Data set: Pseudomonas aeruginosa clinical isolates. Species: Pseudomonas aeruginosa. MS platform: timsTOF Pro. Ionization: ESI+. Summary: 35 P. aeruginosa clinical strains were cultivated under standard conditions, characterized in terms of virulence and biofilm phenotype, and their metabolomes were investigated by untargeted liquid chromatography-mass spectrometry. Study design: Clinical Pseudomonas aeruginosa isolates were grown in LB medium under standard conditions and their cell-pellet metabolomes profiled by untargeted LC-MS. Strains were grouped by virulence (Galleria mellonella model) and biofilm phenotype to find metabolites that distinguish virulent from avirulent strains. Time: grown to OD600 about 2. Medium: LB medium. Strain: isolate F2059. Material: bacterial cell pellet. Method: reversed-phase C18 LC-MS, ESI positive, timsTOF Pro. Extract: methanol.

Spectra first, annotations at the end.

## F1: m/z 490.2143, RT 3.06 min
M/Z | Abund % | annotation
217.1186 | 100 | C9H17N2O4+
70.0651 | 63 | C4H8N+
203.1030 | 44 | C8H15N2O4+
102.0550 | 26 | C4H8NO2+
218.1227 | 16 | 
60.0438 | 16 | C2H6NO+
86.0962 | 14 | C5H12N+
244.0940 | 12 | C9H14N3O5+
217.0838 | 10 | C11H11N3O2+•
56.0494 | 9 | C3H6N+
274.1035 | 9 | C10H16N3O6+
199.1076 | 8 | C9H15N2O3+
274.1408 | 8 | C11H20N3O5+
84.0797 | 8 | 
## F2: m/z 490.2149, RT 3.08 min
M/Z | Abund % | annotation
217.1189 | 100 | C9H17N2O4+
203.1034 | 61 | C8H15N2O4+
70.0645 | 46 | C4H8N+
102.0550 | 16 | C4H8NO2+
86.0957 | 15 | C5H12N+
218.1221 | 15 | 
84.0445 | 14 | C4H6NO+
217.0819 | 14 | C8H13N2O5+
120.0657 | 10 | C4H10NO3+
145.0602 | 10 | C5H9N2O3+
74.0594 | 9 | C3H8NO+
204.1056 | 8 | 
129.0648 | 7 | 
187.0690 | 7 | 
## F3: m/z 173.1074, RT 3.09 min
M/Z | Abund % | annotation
173.1074 | 100 | C11H13N2+ (precursor)
70.0644 | 23 | C4H8N+ (C7H5N lost)
104.9942 | 14 | 
68.0486 | 13 | C4H6N+ (C7H7N lost)
84.9590 | 8 | 
106.0647 | 8 | C7H8N+ (C4H5N lost)
144.0818 | 7 | C10H10N+ (CH3N lost)
95.0492 | 7 | 
129.0356 | 6 | 
84.0827 | 6 | 
130.0648 | 6 | C9H8N+ (C2H5N lost)
119.0602 | 6 | C7H7N2+ (C4H6 lost)
144.0709 | 5 | 
86.0966 | 5 | 

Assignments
F1 (490.2143): C19H32N5O10+; most likely C19H31N5O10 as [M+H]+. No structure assigned. Likely class: Polypeptides. Estimated probability 0.92.
F2 (490.2149): C19H32N5O10+; most likely C19H31N5O10 as [M+H]+. No structure assigned. Likely class: Polypeptides.
F3 (173.1074): Ion formula C11H13N2+; adduct and structure open.
